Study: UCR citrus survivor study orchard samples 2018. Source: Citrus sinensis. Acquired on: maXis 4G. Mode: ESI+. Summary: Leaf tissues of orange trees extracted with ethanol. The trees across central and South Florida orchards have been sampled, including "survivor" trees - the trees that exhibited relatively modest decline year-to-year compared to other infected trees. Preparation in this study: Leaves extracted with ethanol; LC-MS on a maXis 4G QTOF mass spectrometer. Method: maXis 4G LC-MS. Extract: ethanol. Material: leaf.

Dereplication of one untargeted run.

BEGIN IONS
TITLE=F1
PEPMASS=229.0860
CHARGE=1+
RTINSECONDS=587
131.047 3
173.059 3 C11H9O2+ loss of C3H4O
175.039 12 C10H7O3+ loss of C4H6
185.058 2 C12H9O2+ loss of C2H4O
187.039 5 C11H7O3+ loss of C3H6
187.076 3
211.074 4 C14H11O2+ loss of H2O
213.055 8 C13H9O3+ loss of CH4
214.063 5 C13H10O3+•
229.086 100 precursor
END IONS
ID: C14H13O3+; most likely C14H12O3 as [M+H]+. No structure assigned. (p = 0.96).
Possible structures for C14H12O3 [M+H]+ (probability): Seselin, CC1(C)C=Cc2c(ccc3ccc(=O)oc23)O1, p=0.19; Xanthyletin, CC1(C)C=Cc2cc3ccc(=O)oc3cc2O1, p=0.11; other, p=0.70

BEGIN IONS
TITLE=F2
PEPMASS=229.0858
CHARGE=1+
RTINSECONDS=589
155.085 3 C12H11+ loss of C2H2O3
159.044 6 C10H7O2+ loss of C4H6O
175.039 17 C10H7O3+ loss of C4H6
185.062 3
187.040 8
201.052 3
211.074 4 C14H11O2+ loss of H2O
213.054 9 C13H9O3+ loss of CH4
214.060 7
229.086 100 precursor
END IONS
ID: C14H13O3+; most likely C14H12O3 as [M+H]+. No structure assigned. (p = 0.95).
Possible structures for C14H12O3 [M+H]+ (probability): Seselin, CC1(C)C=Cc2c(ccc3ccc(=O)oc23)O1, p=0.19; Xanthyletin, CC1(C)C=Cc2cc3ccc(=O)oc3cc2O1, p=0.11; other, p=0.70

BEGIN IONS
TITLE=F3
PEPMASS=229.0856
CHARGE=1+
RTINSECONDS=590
159.043 3 C10H7O2+ loss of C4H6O
175.039 13 C10H7O3+ loss of C4H6
176.045 2
187.038 6 C11H7O3+ loss of C3H6
187.076 2
201.090 2 C13H13O2+ loss of CO
211.074 2
213.054 6 C13H9O3+ loss of CH4
214.061 4
229.086 100 precursor
END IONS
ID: Composition C14H13O3+; not identified further. May be an in-source fragment. (p = 0.97)

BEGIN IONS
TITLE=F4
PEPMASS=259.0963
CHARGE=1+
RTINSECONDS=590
189.055 9 C11H9O3+ loss of C4H6O
201.053 8 C12H9O3+ loss of C3H6O
205.049 7 C11H9O4+ loss of C4H6
213.057 6
217.049 8 C12H9O4+ loss of C3H6
227.070 11 C14H11O3+ loss of CH4O
228.072 3
229.048 32 C13H9O4+ loss of C2H6
244.070 5
259.097 100 precursor
END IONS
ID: C15H15O4+; most likely C15H14O4 as [M+H]+. No structure assigned. (p = 0.90).
Possible structures for C15H14O4 [M+H]+ (probability): Xanthoxyletin, COc1c2c(cc3oc(=O)ccc13)OC(C)(C)C=C2, p=0.24; 5-Methoxyseselin, COc1cc2c(c3oc(=O)ccc13)C=CC(C)(C)O2, p=0.07; other, p=0.69

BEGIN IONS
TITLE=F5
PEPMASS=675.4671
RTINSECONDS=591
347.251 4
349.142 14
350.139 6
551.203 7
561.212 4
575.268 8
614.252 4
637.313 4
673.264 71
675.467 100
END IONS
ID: No confident match or formula.

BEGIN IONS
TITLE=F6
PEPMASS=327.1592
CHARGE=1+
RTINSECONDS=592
203.035 7 C11H7O4+
239.071 28 C15H11O3+ loss of C5H12O
241.049 9 C14H9O4+ loss of C6H14
253.086 9 C16H13O3+ loss of C4H10O
255.065 10 C15H11O4+ loss of C5H12
259.098 8
271.097 26 C16H15O4+ loss of C4H8
285.113 23
297.112 19 C18H17O4+ loss of C2H6
327.160 100 precursor
END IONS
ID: C20H23O4+; most likely C20H22O4 as [M+H]+. No structure assigned. (p = 0.98).
Possible structures for C20H22O4 [M+H]+ (probability): Dentatin, C=CC(C)(C)c1c2c(c(OC)c3ccc(=O)oc13)C=CC(C)(C)O2, p=0.29; C=CC(C)(C)c1c(OC)c2c(c3ccc(=O)oc13)OC(C)(C)C=C2, p=0.17; other, p=0.54

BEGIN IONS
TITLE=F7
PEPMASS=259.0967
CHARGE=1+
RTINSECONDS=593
189.055 7 C11H9O3+ loss of C4H6O
201.055 5 C12H9O3+ loss of C3H6O
203.034 3 C11H7O4+ loss of C4H8
205.049 9 C11H9O4+ loss of C4H6
213.053 5
217.049 5 C12H9O4+ loss of C3H6
227.071 9 C14H11O3+ loss of CH4O
229.050 25 C13H9O4+ loss of C2H6
244.072 6 C14H12O4+•
259.097 100 precursor
END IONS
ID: Composition C15H15O4+; not identified further. (p = 1.00)

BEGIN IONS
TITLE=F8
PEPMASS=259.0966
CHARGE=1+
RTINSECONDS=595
189.055 5 C11H9O3+ loss of C4H6O
201.055 4 C12H9O3+ loss of C3H6O
205.050 9 C11H9O4+ loss of C4H6
227.068 9
228.075 5
229.050 28 C13H9O4+ loss of C2H6
230.055 7
243.065 6 C14H11O4+ loss of CH4
244.072 6 C14H12O4+•
259.097 100 precursor
END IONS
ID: C15H15O4+; most likely C15H14O4 as [M+H]+. No structure assigned. (p = 0.90).
Possible structures for C15H14O4 [M+H]+ (probability): Xanthoxyletin, COc1c2c(cc3oc(=O)ccc13)OC(C)(C)C=C2, p=0.24; 5-Methoxyseselin, COc1cc2c(c3oc(=O)ccc13)C=CC(C)(C)O2, p=0.07; other, p=0.69
